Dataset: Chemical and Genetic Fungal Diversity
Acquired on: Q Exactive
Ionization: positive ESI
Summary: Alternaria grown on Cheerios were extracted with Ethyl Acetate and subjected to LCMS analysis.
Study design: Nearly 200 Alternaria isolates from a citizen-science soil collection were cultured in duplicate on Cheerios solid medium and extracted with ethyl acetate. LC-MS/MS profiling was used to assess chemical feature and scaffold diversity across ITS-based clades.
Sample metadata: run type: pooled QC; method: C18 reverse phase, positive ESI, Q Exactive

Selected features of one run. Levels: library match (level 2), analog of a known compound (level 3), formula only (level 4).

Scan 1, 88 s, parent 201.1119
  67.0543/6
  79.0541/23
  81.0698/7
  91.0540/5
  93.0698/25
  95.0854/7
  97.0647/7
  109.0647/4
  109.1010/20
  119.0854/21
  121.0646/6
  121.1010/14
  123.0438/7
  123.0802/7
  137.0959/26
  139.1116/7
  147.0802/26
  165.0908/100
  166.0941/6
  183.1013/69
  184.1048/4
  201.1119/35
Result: Likely formula C10H16O4 ([M+H]+, ion C10H17O4+).
Fragment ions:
67.0543 C5H7+ (C5H10O4 lost)
79.0541 C6H7+ (C4H10O4 lost)
81.0698 C6H9+ (C4H8O4 lost)
91.0540 C7H7+ (C3H10O4 lost)
93.0698 C7H9+ (C3H8O4 lost)
95.0854 C7H11+ (C3H6O4 lost)
97.0647 C6H9O+ (C4H8O3 lost)
109.0647 C7H9O+ (C3H8O3 lost)
109.1010 C8H13+ (C2H4O4 lost)
119.0854 C9H11+ (CH6O4 lost)
121.0646 C8H9O+ (C2H8O3 lost)
121.1010 C9H13+ (CH4O4 lost)
123.0438 C7H7O2+ (C3H10O2 lost)
123.0802 C8H11O+ (C2H6O3 lost)
137.0959 C9H13O+ (CH2O2 + H2O lost)
139.1116 C9H15O+ (CH2O3 lost)
147.0802 C10H11O+ (3 H2O lost)
165.0908 C10H13O2+ (2 H2O lost)
183.1013 C10H15O3+ (H2O lost)
201.1119 C10H17O4+ precursor

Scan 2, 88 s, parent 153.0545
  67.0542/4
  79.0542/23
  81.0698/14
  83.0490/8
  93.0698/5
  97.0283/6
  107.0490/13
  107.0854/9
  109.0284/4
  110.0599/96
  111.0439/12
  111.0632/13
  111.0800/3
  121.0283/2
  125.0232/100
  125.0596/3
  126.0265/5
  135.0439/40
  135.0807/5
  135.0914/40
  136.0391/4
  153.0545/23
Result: Ion formula C8H9O3+; adduct and structure open.
Fragment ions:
67.0542 C5H7+ (C3H2O3 lost)
79.0542 C6H7+ (C2H2O3 lost)
81.0698 C6H9+ (C2O3 lost)
83.0490 C5H7O+ (C3H2O2 lost)
97.0283 C5H5O2+ (C3H4O lost)
107.0490 C7H7O+ (CH2O2 lost)
109.0284 C6H5O2+ (C2H4O lost)
111.0439 C6H7O2+ (C2H2O lost)
125.0232 C6H5O3+ (C2H4 lost)
135.0439 C8H7O2+ (H2O lost)
153.0545 C8H9O3+ precursor

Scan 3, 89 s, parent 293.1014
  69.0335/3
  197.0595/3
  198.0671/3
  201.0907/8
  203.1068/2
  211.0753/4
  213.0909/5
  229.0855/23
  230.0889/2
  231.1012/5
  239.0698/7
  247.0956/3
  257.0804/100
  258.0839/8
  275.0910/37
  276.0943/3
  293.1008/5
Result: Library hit: Altenuene; C15H16O6; [M+H]+; COc1cc(O)c2c(c1)C1=CC(O)C(O)CC1(C)OC2=O.
Fragment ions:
69.0335 C4H5O+
197.0595 C13H9O2+ (C2H8O4 lost)
201.0907 C13H13O2+ (C2H4O4 lost)
203.1068 C13H15O2+ (C2H2O4 lost)
211.0753 C14H11O2+ (CH6O4 lost)
213.0909 C14H13O2+ (CH4O4 lost)
229.0855 C14H13O3+ (CH2O2 + H2O lost)
231.1012 C14H15O3+ (CH2O3 lost)
239.0698 C15H11O3+ (3 H2O lost)
257.0804 C15H13O4+ (2 H2O lost)
275.0910 C15H15O5+ (H2O lost)
293.1008 C15H17O6+ precursor

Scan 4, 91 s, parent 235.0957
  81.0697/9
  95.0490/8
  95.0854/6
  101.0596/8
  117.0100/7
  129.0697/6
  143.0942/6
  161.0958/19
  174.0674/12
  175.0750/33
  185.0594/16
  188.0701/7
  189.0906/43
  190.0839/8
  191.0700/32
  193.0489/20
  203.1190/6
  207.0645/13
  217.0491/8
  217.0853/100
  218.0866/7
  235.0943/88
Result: Not annotated.

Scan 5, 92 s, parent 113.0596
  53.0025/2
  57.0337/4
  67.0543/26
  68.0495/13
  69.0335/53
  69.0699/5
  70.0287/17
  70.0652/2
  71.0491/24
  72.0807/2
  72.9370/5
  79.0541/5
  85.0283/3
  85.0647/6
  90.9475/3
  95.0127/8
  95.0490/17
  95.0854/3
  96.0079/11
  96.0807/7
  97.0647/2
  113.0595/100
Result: Ion formula C6H9O2+; adduct and structure open.
Fragment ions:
53.0025 C3HO+ (C3H8O lost)
57.0337 C3H5O+ (C3H4O lost)
67.0543 C5H7+ (CH2O2 lost)
69.0335 C4H5O+ (C2H4O lost)
69.0699 C5H9+ (CO2 lost)
71.0491 C4H7O+ (C2H2O lost)
85.0283 C4H5O2+ (C2H4 lost)
85.0647 C5H9O+ (CO lost)
95.0490 C6H7O+ (H2O lost)
113.0595 C6H9O2+ precursor
Chance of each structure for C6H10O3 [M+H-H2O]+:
(Hydroxyethyl)methacrylate, C=C(C)C(=O)OCCO, p=0.14
something else, p=0.86

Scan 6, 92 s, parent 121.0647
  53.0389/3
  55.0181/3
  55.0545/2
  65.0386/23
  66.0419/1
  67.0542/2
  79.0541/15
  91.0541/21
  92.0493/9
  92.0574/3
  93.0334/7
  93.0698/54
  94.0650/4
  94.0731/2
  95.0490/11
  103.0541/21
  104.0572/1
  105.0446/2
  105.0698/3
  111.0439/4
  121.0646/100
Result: Ion formula C8H9O+; adduct and structure open.
Fragment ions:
53.0389 C4H5+ (C4H4O lost)
55.0181 C3H3O+ (C5H6 lost)
65.0386 C5H5+ (C3H4O lost)
79.0541 C6H7+ (C2H2O lost)
91.0541 C7H7+ (CH2O lost)
93.0334 C6H5O+ (C2H4 lost)
93.0698 C7H9+ (CO lost)
95.0490 C6H7O+ (C2H2 lost)
103.0541 C8H7+ (H2O lost)
121.0646 C8H9O+ precursor

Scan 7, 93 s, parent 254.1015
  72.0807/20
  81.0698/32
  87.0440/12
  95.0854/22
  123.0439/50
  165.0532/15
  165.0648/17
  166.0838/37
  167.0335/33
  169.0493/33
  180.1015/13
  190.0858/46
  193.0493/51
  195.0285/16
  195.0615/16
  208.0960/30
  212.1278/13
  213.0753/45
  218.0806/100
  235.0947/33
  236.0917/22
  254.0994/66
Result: Not annotated.

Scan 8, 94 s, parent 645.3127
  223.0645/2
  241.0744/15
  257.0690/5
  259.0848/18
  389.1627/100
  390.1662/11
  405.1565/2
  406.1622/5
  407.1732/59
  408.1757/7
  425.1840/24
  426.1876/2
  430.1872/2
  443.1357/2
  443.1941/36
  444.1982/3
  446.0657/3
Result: Not annotated.

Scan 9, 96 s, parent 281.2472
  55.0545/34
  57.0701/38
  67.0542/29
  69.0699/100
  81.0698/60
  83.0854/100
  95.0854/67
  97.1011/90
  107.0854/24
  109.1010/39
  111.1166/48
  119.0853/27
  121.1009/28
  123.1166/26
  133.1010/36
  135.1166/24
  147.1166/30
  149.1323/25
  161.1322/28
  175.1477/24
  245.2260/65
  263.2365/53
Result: Ion formula C18H33O2+; adduct and structure open. Likely class: Fatty Acyls.
Fragment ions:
55.0545 C4H7+
57.0701 C4H9+
67.0542 C5H7+
69.0699 C5H9+
81.0698 C6H9+
83.0854 C6H11+ (C12H22O2 lost)
95.0854 C7H11+ (C11H22O2 lost)
97.1011 C7H13+ (C11H20O2 lost)
107.0854 C8H11+ (C10H22O2 lost)
109.1010 C8H13+ (C10H20O2 lost)
111.1166 C8H15+ (C10H18O2 lost)
119.0853 C9H11+ (C9H22O2 lost)
121.1009 C9H13+ (C9H20O2 lost)
123.1166 C9H15+ (C9H18O2 lost)
133.1010 C10H13+ (C8H20O2 lost)
135.1166 C10H15+ (C8H18O2 lost)
147.1166 C11H15+ (C7H18O2 lost)
149.1323 C11H17+ (C7H16O2 lost)
245.2260 C18H29+ (2 H2O lost)
263.2365 C18H31O+ (H2O lost)

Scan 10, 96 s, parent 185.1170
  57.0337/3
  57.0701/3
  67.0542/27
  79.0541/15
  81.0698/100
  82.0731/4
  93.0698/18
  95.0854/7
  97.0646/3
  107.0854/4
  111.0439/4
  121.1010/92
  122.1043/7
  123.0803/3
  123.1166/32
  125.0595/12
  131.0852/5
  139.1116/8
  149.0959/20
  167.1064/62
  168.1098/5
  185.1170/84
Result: Ion formula C10H17O3+; adduct and structure open.
Fragment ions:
67.0542 C5H7+ (C5H10O3 lost)
79.0541 C6H7+ (C4H10O3 lost)
81.0698 C6H9+ (C4H8O3 lost)
93.0698 C7H9+ (C3H8O3 lost)
95.0854 C7H11+ (C3H6O3 lost)
121.1010 C9H13+ (CH2O2 + H2O lost)
123.1166 C9H15+ (CH2O3 lost)
125.0595 C7H9O2+ (C3H8O lost)
131.0852 C10H11+ (3 H2O lost)
139.1116 C9H15O+ (CH2O2 lost)
149.0959 C10H13O+ (2 H2O lost)
167.1064 C10H15O2+ (H2O lost)
185.1170 C10H17O3+ precursor

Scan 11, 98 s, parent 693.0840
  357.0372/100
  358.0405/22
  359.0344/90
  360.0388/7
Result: Unassigned.

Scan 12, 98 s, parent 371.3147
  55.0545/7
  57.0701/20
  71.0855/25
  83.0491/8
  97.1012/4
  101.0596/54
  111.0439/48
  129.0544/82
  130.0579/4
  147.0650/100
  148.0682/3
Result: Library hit: Di(2-ethylhexyl) adipate; C22H42O4; [M+H]+; C(CCC)C(CC)COC(=O)CCCCC(=O)OCC(CC)CCCC.
Fragment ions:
55.0545 C4H7+
57.0701 C4H9+
71.0855 C5H11+
83.0491 C5H7O+
101.0596 C5H9O2+
111.0439 C6H7O2+
129.0544 C6H9O3+
147.0650 C6H11O4+

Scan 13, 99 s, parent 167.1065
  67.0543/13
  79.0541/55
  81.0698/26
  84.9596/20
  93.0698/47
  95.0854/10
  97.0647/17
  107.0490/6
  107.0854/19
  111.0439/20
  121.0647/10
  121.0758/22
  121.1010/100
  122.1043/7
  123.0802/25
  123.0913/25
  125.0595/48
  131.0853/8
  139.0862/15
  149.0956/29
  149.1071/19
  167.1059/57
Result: Ion formula C10H15O2+; adduct and structure open.
Fragment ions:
67.0543 C5H7+ (C5H8O2 lost)
79.0541 C6H7+ (C4H8O2 lost)
81.0698 C6H9+ (C4H6O2 lost)
93.0698 C7H9+ (C3H6O2 lost)
95.0854 C7H11+ (C3H4O2 lost)
97.0647 C6H9O+ (C4H6O lost)
107.0490 C7H7O+ (C3H8O lost)
107.0854 C8H11+ (C2H4O2 lost)
111.0439 C6H7O2+ (C4H8 lost)
121.0647 C8H9O+ (C2H6O lost)
121.1010 C9H13+ (CH2O2 lost)
123.0802 C8H11O+ (C2H4O lost)
125.0595 C7H9O2+ (C3H6 lost)
131.0853 C10H11+ (2 H2O lost)
149.0956 C10H13O+ (H2O lost)
167.1059 C10H15O2+ precursor

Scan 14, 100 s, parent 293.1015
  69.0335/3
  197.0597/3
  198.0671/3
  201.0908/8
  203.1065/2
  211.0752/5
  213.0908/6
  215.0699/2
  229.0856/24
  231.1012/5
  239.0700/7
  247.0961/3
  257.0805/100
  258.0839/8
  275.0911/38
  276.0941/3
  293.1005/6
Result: Level 2: Altenuene | C15H16O6 | [M+H]+ | C1(O)C=C2c3cc(OC)cc(O)c3C(=O)OC2(C)CC1O.
Fragment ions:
69.0335 C4H5O+
197.0597 C13H9O2+ (C2H8O4 lost)
201.0908 C13H13O2+ (C2H4O4 lost)
203.1065 C13H15O2+ (C2H2O4 lost)
211.0752 C14H11O2+ (CH6O4 lost)
213.0908 C14H13O2+ (CH4O4 lost)
215.0699 C13H11O3+ (C2H6O3 lost)
229.0856 C14H13O3+ (CH2O2 + H2O lost)
231.1012 C14H15O3+ (CH2O3 lost)
239.0700 C15H11O3+ (3 H2O lost)
257.0805 C15H13O4+ (2 H2O lost)
275.0911 C15H15O5+ (H2O lost)
293.1005 C15H17O6+ precursor

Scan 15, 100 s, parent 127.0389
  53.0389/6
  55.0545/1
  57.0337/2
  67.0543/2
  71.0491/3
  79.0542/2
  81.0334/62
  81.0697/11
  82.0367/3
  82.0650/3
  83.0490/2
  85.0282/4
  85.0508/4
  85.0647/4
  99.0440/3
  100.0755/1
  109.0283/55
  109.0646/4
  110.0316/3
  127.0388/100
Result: Ion formula C6H7O3+; adduct and structure open.
Fragment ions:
53.0389 C4H5+ (C2H2O3 lost)
71.0491 C4H7O+ (C2O2 lost)
81.0334 C5H5O+ (CH2O2 lost)
85.0282 C4H5O2+ (C2H2O lost)
99.0440 C5H7O2+ (CO lost)
109.0283 C6H5O2+ (H2O lost)
127.0388 C6H7O3+ precursor

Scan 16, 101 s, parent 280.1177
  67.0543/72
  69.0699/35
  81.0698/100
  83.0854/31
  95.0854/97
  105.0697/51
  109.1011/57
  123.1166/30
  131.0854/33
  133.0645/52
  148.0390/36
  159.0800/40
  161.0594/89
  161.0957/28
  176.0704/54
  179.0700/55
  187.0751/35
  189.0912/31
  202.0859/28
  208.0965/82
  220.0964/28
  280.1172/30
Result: Likely formula C14H17NO5 ([M+H]+, ion C14H18NO5+).
Fragment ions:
67.0543 C5H7+
69.0699 C5H9+
81.0698 C6H9+ (C8H9NO5 lost)
83.0854 C6H11+ (C8H7NO5 lost)
95.0854 C7H11+ (C7H7NO5 lost)
105.0697 C8H9+ (C6H9NO5 lost)
109.1011 C8H13+ (C6H5NO5 lost)
123.1166 C9H15+ (C5H3NO5 lost)
131.0854 C10H11+ (C4H7NO5 lost)
133.0645 C9H9O+ (C5H9NO4 lost)
148.0390 C8H6NO2+ (C6H12O3 lost)
159.0800 C11H11O+ (C3H7NO4 lost)
161.0594 C10H9O2+ (C4H9NO3 lost)
161.0957 C11H13O+ (C3H5NO4 lost)
176.0704 C10H10NO2+ (C4H8O3 lost)
179.0700 C10H11O3+ (C4H7NO2 lost)
187.0751 C12H11O2+ (C2H7NO3 lost)
189.0912 C12H13O2+ (C2H5NO3 lost)
202.0859 C12H12NO2+ (C2H6O3 lost)
208.0965 C11H14NO3+ (C3H4O2 lost)
220.0964 C12H14NO3+ (C2H4O2 lost)
280.1172 C14H18NO5+ precursor
Chance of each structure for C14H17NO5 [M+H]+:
C=C1C(O)C2(C(=O)N1OC)C(=CCC)C=CC(=O)C2O, p=0.43
CCC=C1C=CC(=O)C(O)C12C(=O)N(OC)C1(C)OC21, p=0.07
something else, p=0.50

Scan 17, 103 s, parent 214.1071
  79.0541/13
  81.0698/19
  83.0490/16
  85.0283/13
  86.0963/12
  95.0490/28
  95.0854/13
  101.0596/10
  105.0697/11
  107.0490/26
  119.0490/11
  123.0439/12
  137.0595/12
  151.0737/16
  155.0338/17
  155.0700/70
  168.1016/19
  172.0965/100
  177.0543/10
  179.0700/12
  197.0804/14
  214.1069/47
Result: Ion formula C10H16NO4+; adduct and structure open.
Fragment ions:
79.0541 C6H7+ (C4H9NO4 lost)
81.0698 C6H9+ (C4H7NO4 lost)
83.0490 C5H7O+ (C5H9NO3 lost)
85.0283 C4H5O2+ (C6H11NO2 lost)
95.0490 C6H7O+ (C4H9NO3 lost)
95.0854 C7H11+ (C3H5NO4 lost)
101.0596 C5H9O2+ (C5H7NO2 lost)
105.0697 C8H9+ (C2H7NO4 lost)
107.0490 C7H7O+ (C3H9NO3 lost)
119.0490 C8H7O+ (C2H9NO3 lost)
123.0439 C7H7O2+ (C3H9NO2 lost)
137.0595 C8H9O2+ (C2H7NO2 lost)
155.0338 C7H7O4+ (C3H9N lost)
155.0700 C8H11O3+ (C2H5NO lost)
168.1016 C9H14NO2+ (CH2O2 lost)
172.0965 C8H14NO3+ (C2H2O lost)
179.0700 C10H11O3+ (H2O + NH3 lost)
197.0804 C10H13O4+ (NH3 lost)
214.1069 C10H16NO4+ precursor

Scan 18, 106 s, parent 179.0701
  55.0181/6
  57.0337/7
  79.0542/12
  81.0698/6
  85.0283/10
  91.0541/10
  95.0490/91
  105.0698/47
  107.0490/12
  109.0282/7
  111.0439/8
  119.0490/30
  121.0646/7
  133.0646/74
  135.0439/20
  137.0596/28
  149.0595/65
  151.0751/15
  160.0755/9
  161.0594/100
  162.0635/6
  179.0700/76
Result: Ion formula C10H11O3+; adduct and structure open.
Fragment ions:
55.0181 C3H3O+ (C7H8O2 lost)
57.0337 C3H5O+ (C7H6O2 lost)
79.0542 C6H7+ (C4H4O3 lost)
81.0698 C6H9+ (C4H2O3 lost)
85.0283 C4H5O2+ (C6H6O lost)
91.0541 C7H7+ (C3H4O3 lost)
95.0490 C6H7O+ (C4H4O2 lost)
105.0698 C8H9+ (C2H2O3 lost)
107.0490 C7H7O+ (C3H4O2 lost)
109.0282 C6H5O2+ (C4H6O lost)
111.0439 C6H7O2+ (C4H4O lost)
119.0490 C8H7O+ (C2H4O2 lost)
121.0646 C8H9O+ (C2H2O2 lost)
133.0646 C9H9O+ (CH2O2 lost)
135.0439 C8H7O2+ (C2H4O lost)
137.0596 C8H9O2+ (C2H2O lost)
149.0595 C9H9O2+ (CH2O lost)
151.0751 C9H11O2+ (CO lost)
161.0594 C10H9O2+ (H2O lost)
179.0700 C10H11O3+ precursor

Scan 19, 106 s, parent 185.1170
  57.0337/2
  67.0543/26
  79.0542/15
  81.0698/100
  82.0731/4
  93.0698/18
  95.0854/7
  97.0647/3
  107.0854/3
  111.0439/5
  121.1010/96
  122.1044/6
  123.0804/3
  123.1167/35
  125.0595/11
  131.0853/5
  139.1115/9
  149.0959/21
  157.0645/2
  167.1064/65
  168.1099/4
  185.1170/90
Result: Ion formula C10H17O3+; adduct and structure open.
Fragment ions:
67.0543 C5H7+ (C5H10O3 lost)
79.0542 C6H7+ (C4H10O3 lost)
81.0698 C6H9+ (C4H8O3 lost)
93.0698 C7H9+ (C3H8O3 lost)
95.0854 C7H11+ (C3H6O3 lost)
111.0439 C6H7O2+ (C4H10O lost)
121.1010 C9H13+ (CH2O2 + H2O lost)
123.1167 C9H15+ (CH2O3 lost)
125.0595 C7H9O2+ (C3H8O lost)
131.0853 C10H11+ (3 H2O lost)
139.1115 C9H15O+ (CH2O2 lost)
149.0959 C10H13O+ (2 H2O lost)
167.1064 C10H15O2+ (H2O lost)
185.1170 C10H17O3+ precursor

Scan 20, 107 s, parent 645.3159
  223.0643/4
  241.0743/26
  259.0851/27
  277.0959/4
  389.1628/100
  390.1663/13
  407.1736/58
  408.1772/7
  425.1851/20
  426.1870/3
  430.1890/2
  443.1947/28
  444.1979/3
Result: Unassigned.

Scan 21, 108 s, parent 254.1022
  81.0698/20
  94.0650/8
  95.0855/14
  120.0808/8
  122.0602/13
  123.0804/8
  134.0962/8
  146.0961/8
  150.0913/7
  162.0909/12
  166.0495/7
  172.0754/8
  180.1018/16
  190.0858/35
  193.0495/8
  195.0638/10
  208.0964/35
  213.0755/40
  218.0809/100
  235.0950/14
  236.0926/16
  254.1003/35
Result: Ion formula C12H16NO5+; adduct and structure open.
Fragment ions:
81.0698 C6H9+ (C6H7NO5 lost)
94.0650 C6H8N+ (C6H8O5 lost)
95.0855 C7H11+ (C5H5NO5 lost)
120.0808 C8H10N+ (C4H6O5 lost)
122.0602 C7H8NO+ (C5H8O4 lost)
123.0804 C8H11O+ (C4H5NO4 lost)
134.0962 C9H12N+ (C3H4O5 lost)
146.0961 C10H12N+ (C2H4O5 lost)
150.0913 C9H12NO+ (C3H4O4 lost)
162.0909 C10H12NO+ (C2H4O4 lost)
166.0495 C8H8NO3+ (C4H8O2 lost)
172.0754 C11H10NO+ (CH6O4 lost)
180.1018 C10H14NO2+ (C2H2O3 lost)
190.0858 C11H12NO2+ (CH2O2 + H2O lost)
193.0495 C10H9O4+ (C2H7NO lost)
208.0964 C11H14NO3+ (CH2O2 lost)
213.0755 C10H13O5+ (C2H3N lost)
218.0809 C12H12NO3+ (2 H2O lost)
254.1003 C12H16NO5+ precursor

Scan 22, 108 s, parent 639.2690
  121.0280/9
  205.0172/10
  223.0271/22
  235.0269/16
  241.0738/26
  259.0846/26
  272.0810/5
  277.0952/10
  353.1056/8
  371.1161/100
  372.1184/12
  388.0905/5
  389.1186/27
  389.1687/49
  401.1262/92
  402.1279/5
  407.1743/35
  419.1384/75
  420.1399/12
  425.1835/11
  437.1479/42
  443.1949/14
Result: Unassigned.

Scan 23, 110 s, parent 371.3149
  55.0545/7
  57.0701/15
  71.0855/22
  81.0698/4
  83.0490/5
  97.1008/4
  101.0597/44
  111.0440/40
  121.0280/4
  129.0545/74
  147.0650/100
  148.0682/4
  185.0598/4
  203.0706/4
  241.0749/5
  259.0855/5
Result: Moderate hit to Di(2-ethylhexyl) adipate, CCCCC(CC)COC(=O)CCCCC(=O)OCC(CC)CCCC; C22H42O4 as [M+H]+. The formula is firmer than the structure.
Fragment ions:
55.0545 C4H7+
57.0701 C4H9+
71.0855 C5H11+
101.0597 C5H9O2+
111.0440 C6H7O2+
129.0545 C6H9O3+
147.0650 C6H11O4+

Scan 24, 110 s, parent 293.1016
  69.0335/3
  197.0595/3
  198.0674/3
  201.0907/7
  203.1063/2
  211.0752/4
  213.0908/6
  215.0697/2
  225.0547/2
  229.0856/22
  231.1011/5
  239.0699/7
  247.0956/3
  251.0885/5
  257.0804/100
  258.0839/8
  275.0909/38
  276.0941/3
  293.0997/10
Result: Neutral formula C15H16O6 ([M+H]+); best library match Altenuene, SMILES COc1cc(O)c2c(c1)C1=CC(O)C(O)CC1(C)OC2=O.
Fragment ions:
69.0335 C4H5O+
197.0595 C13H9O2+ (C2H8O4 lost)
201.0907 C13H13O2+ (C2H4O4 lost)
203.1063 C13H15O2+ (C2H2O4 lost)
211.0752 C14H11O2+ (CH6O4 lost)
213.0908 C14H13O2+ (CH4O4 lost)
215.0697 C13H11O3+ (C2H6O3 lost)
225.0547 C14H9O3+ (CH8O3 lost)
229.0856 C14H13O3+ (CH2O2 + H2O lost)
231.1011 C14H15O3+ (CH2O3 lost)
239.0699 C15H11O3+ (3 H2O lost)
257.0804 C15H13O4+ (2 H2O lost)
275.0909 C15H15O5+ (H2O lost)
293.0997 C15H17O6+ precursor

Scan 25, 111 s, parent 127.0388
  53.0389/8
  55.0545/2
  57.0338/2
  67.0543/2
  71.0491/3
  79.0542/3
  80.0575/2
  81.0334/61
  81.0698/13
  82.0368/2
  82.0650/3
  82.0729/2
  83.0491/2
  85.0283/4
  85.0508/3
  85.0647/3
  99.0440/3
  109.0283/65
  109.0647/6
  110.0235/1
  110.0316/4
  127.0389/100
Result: Ion formula C6H7O3+; adduct and structure open.
Fragment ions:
53.0389 C4H5+ (C2H2O3 lost)
71.0491 C4H7O+ (C2O2 lost)
81.0334 C5H5O+ (CH2O2 lost)
85.0283 C4H5O2+ (C2H2O lost)
99.0440 C5H7O2+ (CO lost)
109.0283 C6H5O2+ (H2O lost)
127.0389 C6H7O3+ precursor
